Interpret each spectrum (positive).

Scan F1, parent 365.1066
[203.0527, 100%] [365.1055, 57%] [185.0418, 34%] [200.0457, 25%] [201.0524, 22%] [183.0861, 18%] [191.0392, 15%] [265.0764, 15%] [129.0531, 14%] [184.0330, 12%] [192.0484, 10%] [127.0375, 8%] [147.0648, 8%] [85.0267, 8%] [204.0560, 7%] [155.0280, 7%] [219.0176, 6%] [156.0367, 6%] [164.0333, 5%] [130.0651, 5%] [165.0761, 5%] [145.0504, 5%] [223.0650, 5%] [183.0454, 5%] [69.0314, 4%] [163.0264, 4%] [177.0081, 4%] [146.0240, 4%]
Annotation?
The ion is C12H22NaO11+. tR 0.4 min.
Peaks: 69.0314 C2H6NaO+ | 85.0267 C2H6NaO2+ | 147.0648 C6H11O4+ | 165.0761 C6H13O5+ | 183.0861 C6H15O6+ | 185.0418 C6H10NaO5+ | 200.0457 C12H8O3+• | 203.0527 C6H12NaO6+ | 365.1055 C12H22NaO11+ (precursor)

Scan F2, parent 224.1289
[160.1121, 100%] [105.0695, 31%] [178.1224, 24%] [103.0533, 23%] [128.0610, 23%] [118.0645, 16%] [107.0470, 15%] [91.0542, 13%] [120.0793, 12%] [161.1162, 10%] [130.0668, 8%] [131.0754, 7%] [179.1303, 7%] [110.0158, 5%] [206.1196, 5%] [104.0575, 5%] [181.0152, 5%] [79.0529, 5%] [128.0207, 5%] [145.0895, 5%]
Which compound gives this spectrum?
The ion is C12H18NO3+. Likely class: Carboxylic acids and derivatives. tR 0.8 min.
Peaks: 91.0542 C7H7+ | 103.0533 C8H7+ | 105.0695 C8H9+ | 118.0645 C8H8N+ | 128.0610 C10H8+• | 160.1121 C11H14N+ (loss of CH2O2 + H2O) | 178.1224 C11H16NO+ (loss of CH2O2)

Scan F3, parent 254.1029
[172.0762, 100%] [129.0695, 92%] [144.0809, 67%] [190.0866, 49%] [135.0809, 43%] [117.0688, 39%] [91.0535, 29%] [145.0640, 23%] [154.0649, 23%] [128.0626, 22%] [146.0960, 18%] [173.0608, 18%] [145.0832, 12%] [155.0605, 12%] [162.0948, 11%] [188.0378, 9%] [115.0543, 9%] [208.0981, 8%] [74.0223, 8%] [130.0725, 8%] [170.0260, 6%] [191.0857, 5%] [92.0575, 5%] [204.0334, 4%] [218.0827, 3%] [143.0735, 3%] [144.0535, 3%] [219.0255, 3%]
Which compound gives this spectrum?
The ion is C12H16NO5+. May be an in-source fragment. tR 1.0 min.
Peaks: 91.0535 C7H7+ | 115.0543 C9H7+ | 117.0688 C9H9+ | 128.0626 C10H8+• | 129.0695 C10H9+ | 135.0809 C9H11O+ | 144.0809 C10H10N+ | 145.0640 C10H9O+ | 146.0960 C10H12N+ | 154.0649 C11H8N+ | 172.0762 C11H10NO+ (loss of CH6O4) | 190.0866 C11H12NO2+ (loss of CH2O2 + H2O)

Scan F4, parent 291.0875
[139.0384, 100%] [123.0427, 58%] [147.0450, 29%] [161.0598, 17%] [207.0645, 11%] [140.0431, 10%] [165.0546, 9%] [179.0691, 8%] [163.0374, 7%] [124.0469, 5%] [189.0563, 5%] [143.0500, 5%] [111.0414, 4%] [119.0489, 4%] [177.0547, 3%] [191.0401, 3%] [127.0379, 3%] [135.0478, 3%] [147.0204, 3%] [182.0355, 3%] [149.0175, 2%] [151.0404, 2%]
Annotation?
Tentative composition C15H15O6+. This ion alone may not settle the call. tR 1.6 min.
Peaks: 139.0384 C7H7O3+ | 161.0598 C10H9O2+ | 165.0546 C9H9O3+ | 179.0691 C10H11O3+ | 207.0645 C11H11O4+ (loss of C4H4O2)

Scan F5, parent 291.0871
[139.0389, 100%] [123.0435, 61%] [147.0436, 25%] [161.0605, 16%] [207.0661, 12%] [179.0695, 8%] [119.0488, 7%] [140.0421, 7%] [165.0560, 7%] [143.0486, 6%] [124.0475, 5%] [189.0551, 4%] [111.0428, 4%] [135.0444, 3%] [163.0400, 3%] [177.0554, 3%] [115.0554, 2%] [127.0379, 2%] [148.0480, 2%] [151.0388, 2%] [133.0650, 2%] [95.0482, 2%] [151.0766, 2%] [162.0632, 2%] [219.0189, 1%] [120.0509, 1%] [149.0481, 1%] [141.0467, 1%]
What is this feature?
Level 2: epicatechin | C15H14O6 | [M+H]+ | Oc1cc(O)c2c(c1)OC(c1ccc(O)c(O)c1)C(O)C2 The spectrum does not separate it from 3`,4,4`,5,7-Pentahydroxyflavan (Oc1cc(O)c2c(c1)OC(c1ccc(O)c(O)c1)CC2O). tR 1.6 min.
Peaks: 119.0488 C8H7O+ | 123.0435 C7H7O2+ | 127.0379 C6H7O3+ | 133.0650 C9H9O+ | 135.0444 C8H7O2+ | 139.0389 C7H7O3+ | 143.0486 C10H7O+ | 147.0436 C9H7O2+ | 151.0388 C8H7O3+ | 179.0695 C10H11O3+ | 189.0551 C11H9O3+

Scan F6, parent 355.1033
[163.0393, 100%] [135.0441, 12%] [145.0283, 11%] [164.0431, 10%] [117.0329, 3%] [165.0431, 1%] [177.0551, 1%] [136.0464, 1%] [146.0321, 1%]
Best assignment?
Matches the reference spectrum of Chlorogenic Acid. Formula C16H18O9, ion [M+H]+, structure O=C(C=Cc1ccc(O)c(O)c1)OC1CC(O)(C(=O)O)CC(O)C1O. The isomer Cryptochlorogenic acid (O=C(C=Cc1ccc(O)c(O)c1)OC1C(O)CC(O)(C(=O)O)CC1O) fits about as well. tR 2.0 min.
Peaks: 117.0329 C8H5O+ | 135.0441 C8H7O2+ | 145.0283 C9H5O2+ | 163.0393 C9H7O3+

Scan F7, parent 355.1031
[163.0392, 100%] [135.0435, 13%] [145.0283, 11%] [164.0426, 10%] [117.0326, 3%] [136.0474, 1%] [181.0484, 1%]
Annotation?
Chlorogenic Acid, C16H18O9, [M+H]+, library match (level 2). SMILES O=C(C=Cc1ccc(O)c(O)c1)OC1CC(O)(C(=O)O)CC(O)C1O Could also be Cryptochlorogenic acid (O=C(C=Cc1ccc(O)c(O)c1)OC1C(O)CC(O)(C(=O)O)CC1O). tR 2.0 min.
Peaks: 117.0326 C8H5O+ | 135.0435 C8H7O2+ | 145.0283 C9H5O2+ | 163.0392 C9H7O3+

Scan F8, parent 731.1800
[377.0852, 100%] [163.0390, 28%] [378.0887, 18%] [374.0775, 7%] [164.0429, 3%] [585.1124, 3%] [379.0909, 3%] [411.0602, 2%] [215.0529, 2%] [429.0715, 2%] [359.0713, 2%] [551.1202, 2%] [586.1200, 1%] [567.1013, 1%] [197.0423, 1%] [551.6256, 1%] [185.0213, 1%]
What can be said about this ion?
The ion is C32H36NaO18+. Likely class: Organooxygen compounds. tR 2.0 min.
Peaks: 163.0390 C9H7O3+

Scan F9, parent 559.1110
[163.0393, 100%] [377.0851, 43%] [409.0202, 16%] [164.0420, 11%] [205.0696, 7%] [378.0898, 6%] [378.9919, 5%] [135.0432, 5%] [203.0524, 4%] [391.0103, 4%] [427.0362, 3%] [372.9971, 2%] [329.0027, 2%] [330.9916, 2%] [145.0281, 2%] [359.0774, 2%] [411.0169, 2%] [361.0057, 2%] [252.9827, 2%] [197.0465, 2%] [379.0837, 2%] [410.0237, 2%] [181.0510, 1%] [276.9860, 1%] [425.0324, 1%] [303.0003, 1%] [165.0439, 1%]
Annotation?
No confident match or formula. tR 2.1 min.

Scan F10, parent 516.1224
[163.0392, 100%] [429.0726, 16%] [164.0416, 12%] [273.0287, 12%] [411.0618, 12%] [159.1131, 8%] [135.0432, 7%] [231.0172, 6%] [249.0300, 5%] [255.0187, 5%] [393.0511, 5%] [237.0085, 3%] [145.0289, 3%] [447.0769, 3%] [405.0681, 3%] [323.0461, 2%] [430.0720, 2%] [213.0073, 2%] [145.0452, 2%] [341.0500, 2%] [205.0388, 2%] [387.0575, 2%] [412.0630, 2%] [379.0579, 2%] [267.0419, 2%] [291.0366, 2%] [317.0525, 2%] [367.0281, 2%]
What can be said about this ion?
Formula only (level 4): C16H23F2N5O10S, [M+H]+. tR 2.2 min.
Peaks: 135.0432 C8H7O2+ | 159.1131 C7H15N2O2+ | 429.0726 C12H18FN4O10S+ (loss of C4H6FN)

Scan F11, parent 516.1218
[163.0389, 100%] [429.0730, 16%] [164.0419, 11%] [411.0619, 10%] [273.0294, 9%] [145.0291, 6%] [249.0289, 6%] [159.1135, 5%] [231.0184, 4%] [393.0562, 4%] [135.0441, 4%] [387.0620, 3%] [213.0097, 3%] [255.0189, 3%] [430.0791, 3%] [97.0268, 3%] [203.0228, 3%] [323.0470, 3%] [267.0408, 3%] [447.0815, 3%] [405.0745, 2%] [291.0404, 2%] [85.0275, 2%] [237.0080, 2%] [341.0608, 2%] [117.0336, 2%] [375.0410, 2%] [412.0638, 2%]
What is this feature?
Not annotated. tR 2.2 min.

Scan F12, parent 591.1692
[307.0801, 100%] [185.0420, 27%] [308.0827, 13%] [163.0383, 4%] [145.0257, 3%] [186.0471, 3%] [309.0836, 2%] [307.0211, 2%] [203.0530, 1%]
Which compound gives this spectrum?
The ion is C26H32NaO14+. tR 2.2 min.
Peaks: 163.0383 C9H7O3+ | 185.0420 C6H10NaO5+ | 307.0801 C15H15O7+

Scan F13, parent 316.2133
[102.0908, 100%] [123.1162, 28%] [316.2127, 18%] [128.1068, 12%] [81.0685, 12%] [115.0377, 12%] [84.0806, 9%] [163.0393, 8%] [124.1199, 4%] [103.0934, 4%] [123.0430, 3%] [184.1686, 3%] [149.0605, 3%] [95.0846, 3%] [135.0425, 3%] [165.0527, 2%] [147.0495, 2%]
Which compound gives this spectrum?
Ion C16H30NO5+, likely [M+H]+ of C16H29NO5; structure open. Likely class: Fatty Acyls. tR 2.3 min.
Peaks: 84.0806 C5H10N+ | 102.0908 C5H12NO+ | 123.1162 C9H15+ | 128.1068 C7H14NO+ | 163.0393 C9H7O3+ | 316.2127 C16H30NO5+ (precursor)
Candidates for C16H29NO5 [M+H]+, with the chance of each: COC(=O)CCC(=O)OCCN1C(C)(C)CC(O)CC1(C)C (0.11) | CC1(C)CC(OC(=O)CCCC(=O)O)CC(C)(C)N1CCO (in silico) (0.03) | COC(=O)CCC(=O)OC1CC(C)(C)N(CCO)C(C)(C)C1 (in silico) (0.03) | other (0.83)

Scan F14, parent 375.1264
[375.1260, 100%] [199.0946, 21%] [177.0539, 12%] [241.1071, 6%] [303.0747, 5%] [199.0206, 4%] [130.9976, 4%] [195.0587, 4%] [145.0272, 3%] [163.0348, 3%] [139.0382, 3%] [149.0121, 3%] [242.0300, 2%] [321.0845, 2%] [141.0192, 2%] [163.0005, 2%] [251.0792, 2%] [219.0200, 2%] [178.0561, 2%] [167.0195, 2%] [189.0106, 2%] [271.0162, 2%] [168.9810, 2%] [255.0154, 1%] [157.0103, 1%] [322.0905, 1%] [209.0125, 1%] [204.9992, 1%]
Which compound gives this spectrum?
Ion C14H24NaO10+, likely [M+Na]+ of C14H24O10; structure open. tR 2.6 min.
Peaks: 130.9976 C4H3O5+ | 139.0382 C7H7O3+ | 145.0272 C9H5O2+ | 157.0103 C4H6NaO5+ | 177.0539 C10H9O3+ | 199.0206 C6H8NaO6+ | 199.0946 C8H16NaO4+ | 241.1071 C12H17O5+ | 375.1260 C14H24NaO10+ (precursor)

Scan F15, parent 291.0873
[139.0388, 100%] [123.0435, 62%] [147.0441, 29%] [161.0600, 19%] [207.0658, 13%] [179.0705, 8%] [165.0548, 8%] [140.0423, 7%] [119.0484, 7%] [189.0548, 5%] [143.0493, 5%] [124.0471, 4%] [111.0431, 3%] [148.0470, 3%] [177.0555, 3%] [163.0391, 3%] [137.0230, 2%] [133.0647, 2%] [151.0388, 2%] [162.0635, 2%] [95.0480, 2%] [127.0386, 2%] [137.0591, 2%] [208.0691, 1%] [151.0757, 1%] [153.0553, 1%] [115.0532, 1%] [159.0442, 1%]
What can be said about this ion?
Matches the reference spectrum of epicatechin. Formula C15H14O6, ion [M+H]+, structure Oc1cc(O)c2c(c1)OC(c1ccc(O)c(O)c1)C(O)C2. Ambiguous: 3`,4,4`,5,7-Pentahydroxyflavan (Oc1cc(O)c2c(c1)OC(c1ccc(O)c(O)c1)CC2O) fits too. tR 2.6 min.
Peaks: 111.0431 C6H7O2+ | 115.0532 C9H7+ | 119.0484 C8H7O+ | 123.0435 C7H7O2+ | 127.0386 C6H7O3+ | 133.0647 C9H9O+ | 137.0230 C7H5O3+ | 139.0388 C7H7O3+ | 143.0493 C10H7O+ | 147.0441 C9H7O2+ | 151.0388 C8H7O3+ | 153.0553 C8H9O3+ | 159.0442 C10H7O2+ | 161.0600 C10H9O2+ | 163.0391 C9H7O3+ | 165.0548 C9H9O3+ | 179.0705 C10H11O3+ | 189.0548 C11H9O3+ | 207.0658 C11H11O4+ (loss of C4H4O2)

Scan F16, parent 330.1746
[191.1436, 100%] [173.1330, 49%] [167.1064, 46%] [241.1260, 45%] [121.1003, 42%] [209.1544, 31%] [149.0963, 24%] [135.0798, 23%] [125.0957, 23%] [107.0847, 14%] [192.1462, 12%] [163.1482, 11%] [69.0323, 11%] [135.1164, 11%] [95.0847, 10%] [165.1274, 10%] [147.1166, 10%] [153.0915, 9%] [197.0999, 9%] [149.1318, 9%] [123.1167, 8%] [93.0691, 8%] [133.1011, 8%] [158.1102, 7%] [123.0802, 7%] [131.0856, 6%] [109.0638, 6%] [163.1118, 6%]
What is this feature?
The ion is C16H28NO4S+. tR 2.8 min.
Peaks: 93.0691 C7H9+ | 95.0847 C7H11+ | 107.0847 C8H11+ | 109.0638 C7H9O+ | 121.1003 C9H13+ | 123.0802 C8H11O+ | 123.1167 C9H15+ | 125.0957 C8H13O+ | 131.0856 C10H11+ | 133.1011 C10H13+ | 135.0798 C9H11O+ | 135.1164 C10H15+ | 147.1166 C11H15+ | 149.0963 C10H13O+ | 149.1318 C11H17+ | 153.0915 C9H13O2+ | 163.1118 C11H15O+ | 163.1482 C12H19+ | 165.1274 C11H17O+ | 167.1064 C10H15O2+ | 173.1330 C13H17+ | 191.1436 C13H19O+ | 197.0999 C11H17OS+ | 241.1260 C13H21O2S+ (loss of C3H7NO2)

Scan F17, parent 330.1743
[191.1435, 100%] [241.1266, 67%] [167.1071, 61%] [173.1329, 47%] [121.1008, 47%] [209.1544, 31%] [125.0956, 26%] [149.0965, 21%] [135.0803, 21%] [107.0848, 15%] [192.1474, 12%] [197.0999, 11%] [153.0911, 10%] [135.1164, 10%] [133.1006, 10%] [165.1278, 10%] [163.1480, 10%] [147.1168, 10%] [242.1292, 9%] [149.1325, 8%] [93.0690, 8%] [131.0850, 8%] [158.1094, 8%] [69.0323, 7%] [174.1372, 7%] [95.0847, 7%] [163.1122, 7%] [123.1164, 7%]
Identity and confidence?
The ion is C16H28NO4S+. tR 2.8 min.
Peaks: 93.0690 C7H9+ | 95.0847 C7H11+ | 107.0848 C8H11+ | 121.1008 C9H13+ | 123.1164 C9H15+ | 125.0956 C8H13O+ | 131.0850 C10H11+ | 133.1006 C10H13+ | 135.0803 C9H11O+ | 135.1164 C10H15+ | 147.1168 C11H15+ | 149.0965 C10H13O+ | 149.1325 C11H17+ | 153.0911 C9H13O2+ | 163.1122 C11H15O+ | 163.1480 C12H19+ | 165.1278 C11H17O+ | 167.1071 C10H15O2+ | 173.1329 C13H17+ | 191.1435 C13H19O+ | 197.0999 C11H17OS+

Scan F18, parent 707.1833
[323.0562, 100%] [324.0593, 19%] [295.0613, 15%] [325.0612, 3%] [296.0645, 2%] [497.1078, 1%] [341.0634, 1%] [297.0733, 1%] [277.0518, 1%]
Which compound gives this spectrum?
Ion C24H39N2O20S+; neutral C24H38N2O20S, RDBE 7; structure open. tR 3.0 min.
Peaks: 295.0613 C5H15N2O12+ | 323.0562 C6H15N2O13+

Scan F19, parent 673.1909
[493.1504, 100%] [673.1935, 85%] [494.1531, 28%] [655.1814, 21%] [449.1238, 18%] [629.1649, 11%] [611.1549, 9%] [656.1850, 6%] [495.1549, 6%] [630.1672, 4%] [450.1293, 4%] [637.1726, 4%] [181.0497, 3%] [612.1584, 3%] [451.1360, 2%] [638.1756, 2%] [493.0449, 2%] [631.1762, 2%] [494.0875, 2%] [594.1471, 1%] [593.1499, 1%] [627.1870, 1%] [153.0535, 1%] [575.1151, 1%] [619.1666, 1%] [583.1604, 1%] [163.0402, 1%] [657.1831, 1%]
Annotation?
Formula C36H23F3N8O3 ([M+H]+), rings plus double bonds: 28. No structure assigned. tR 3.0 min.
Peaks: 611.1549 C34H18F3N8O+ (loss of C2H6O2) | 629.1649 C34H20F3N8O2+ (loss of C2H4O) | 655.1814 C36H22F3N8O2+ (loss of H2O) | 673.1935 C36H24F3N8O3+ (precursor)

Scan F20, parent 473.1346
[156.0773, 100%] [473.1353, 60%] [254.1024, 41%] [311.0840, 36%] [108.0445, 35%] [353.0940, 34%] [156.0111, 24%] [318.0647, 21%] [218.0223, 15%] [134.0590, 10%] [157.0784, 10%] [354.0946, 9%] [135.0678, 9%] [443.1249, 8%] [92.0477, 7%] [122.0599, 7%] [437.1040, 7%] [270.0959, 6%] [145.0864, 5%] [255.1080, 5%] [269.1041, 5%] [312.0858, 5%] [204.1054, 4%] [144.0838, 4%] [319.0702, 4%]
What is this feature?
Ion C18H25N4O9S+, likely [M+H]+ of C18H24N4O9S; structure open. Likely class: Benzene and substituted derivatives. tR 3.2 min.
Peaks: 108.0445 C6H6NO+ | 122.0599 C7H8NO+ | 134.0590 C8H8NO+ | 144.0838 C7H14NS+ | 145.0864 C7H13O3+ | 156.0111 C6H6NO2S+ | 156.0773 C6H10N3O2+ | 204.1054 C9H18NO2S+ | 254.1024 C12H16NO5+ | 270.0959 C12H16NO6+ | 318.0647 C12H16NO7S+ | 473.1353 C18H25N4O9S+ (precursor)
Candidates for C18H24N4O9S [M+H]+, with the chance of each: COc1cc(NS(=O)(=O)c2ccc(NC3OC(CO)C(O)C(O)C3O)cc2)nc(OC)n1 (in silico) (0.18) | other (0.82)

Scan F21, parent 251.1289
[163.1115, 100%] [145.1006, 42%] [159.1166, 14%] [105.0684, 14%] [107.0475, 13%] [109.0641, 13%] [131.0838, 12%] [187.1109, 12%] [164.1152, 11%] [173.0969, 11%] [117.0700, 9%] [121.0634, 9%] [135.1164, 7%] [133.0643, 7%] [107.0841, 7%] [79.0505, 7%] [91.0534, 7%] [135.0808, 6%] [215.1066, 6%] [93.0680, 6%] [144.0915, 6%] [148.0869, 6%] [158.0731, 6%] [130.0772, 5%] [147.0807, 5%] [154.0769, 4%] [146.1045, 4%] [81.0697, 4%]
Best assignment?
Ion C14H19O4+, likely [M+H]+ of C14H18O4; structure open. tR 3.6 min.
Peaks: 81.0697 C6H9+ | 91.0534 C7H7+ | 109.0641 C7H9O+ | 117.0700 C9H9+ | 133.0643 C9H9O+ | 135.0808 C9H11O+ | 135.1164 C10H15+ | 145.1006 C11H13+ | 147.0807 C10H11O+ | 159.1166 C12H15+ (loss of C2H4O4) | 163.1115 C11H15O+ (loss of C3H4O3) | 187.1109 C13H15O+ (loss of CH2O2 + H2O) | 215.1066 C14H15O2+ (loss of 2 H2O)

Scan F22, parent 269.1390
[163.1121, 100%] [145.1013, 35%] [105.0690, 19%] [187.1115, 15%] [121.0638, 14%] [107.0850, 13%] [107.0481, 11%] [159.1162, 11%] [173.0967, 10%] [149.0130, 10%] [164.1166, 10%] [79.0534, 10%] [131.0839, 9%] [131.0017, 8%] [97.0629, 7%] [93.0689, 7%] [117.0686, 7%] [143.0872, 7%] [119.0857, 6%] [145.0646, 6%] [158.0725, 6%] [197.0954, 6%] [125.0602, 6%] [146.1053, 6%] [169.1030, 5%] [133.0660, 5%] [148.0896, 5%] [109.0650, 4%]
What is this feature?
Ion C14H21O5+, likely [M+H]+ of C14H20O5; structure open. tR 3.6 min.
Peaks: 79.0534 C6H7+ | 93.0689 C7H9+ | 105.0690 C8H9+ | 107.0481 C7H7O+ | 107.0850 C8H11+ | 109.0650 C7H9O+ | 119.0857 C9H11+ | 121.0638 C8H9O+ | 125.0602 C7H9O2+ | 145.0646 C10H9O+ | 145.1013 C11H13+ | 159.1162 C12H15+ | 163.1121 C11H15O+ | 173.0967 C12H13O+ (loss of C2H8O4) | 187.1115 C13H15O+ (loss of CH6O4) | 197.0954 C14H13O+ (loss of H8O4)

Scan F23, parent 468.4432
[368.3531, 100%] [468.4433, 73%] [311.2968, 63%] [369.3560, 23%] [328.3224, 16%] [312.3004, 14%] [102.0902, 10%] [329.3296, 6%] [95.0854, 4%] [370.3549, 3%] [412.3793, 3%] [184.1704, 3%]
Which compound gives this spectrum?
No annotation. tR 7.9 min.

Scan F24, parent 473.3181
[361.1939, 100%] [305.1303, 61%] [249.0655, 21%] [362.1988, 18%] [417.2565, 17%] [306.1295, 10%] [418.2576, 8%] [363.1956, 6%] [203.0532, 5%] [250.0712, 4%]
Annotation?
Ion C29H46O3P+, likely [M+H]+ of C29H45O3P; structure open. Likely class: Benzene and substituted derivatives. tR 9.3 min.
Peaks: 305.1303 C17H22O3P+ | 361.1939 C21H30O3P+ | 417.2565 C25H38O3P+ (loss of C4H8)
Candidates for C29H45O3P [M+H]+, with the chance of each: CC(C)(C)c1ccc(OP(C)(=O)Oc2ccc(C(C)(C)C)cc2C(C)(C)C)c(C(C)(C)C)c1 (0.25) | bis(2,4-ditert-butylphenyl) methyl phosphite, COP(Oc1ccc(C(C)(C)C)cc1C(C)(C)C)Oc1ccc(C(C)(C)C)cc1C(C)(C)C (0.14) | Cc1cc(C(C)(C)C)c(OP(O)Oc2ccc(C(C)(C)C)cc2C(C)(C)C)c(C(C)(C)C)c1 (0.11) | other (0.50)

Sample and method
Source given for the study: food metagenome
MS platform: maXis
Extract: methanol
Time: day 0 of fermentation
Material: apple juice
Method: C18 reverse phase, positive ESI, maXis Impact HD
Strain: apple variety Newtown Pippen
Latitude and longitude as deposited: 33.03 N, 116.58 W
Project: GFOP - Food - Plate1-26;28
Keywords: Food, Global FoodOmics, GFOP, Beverage
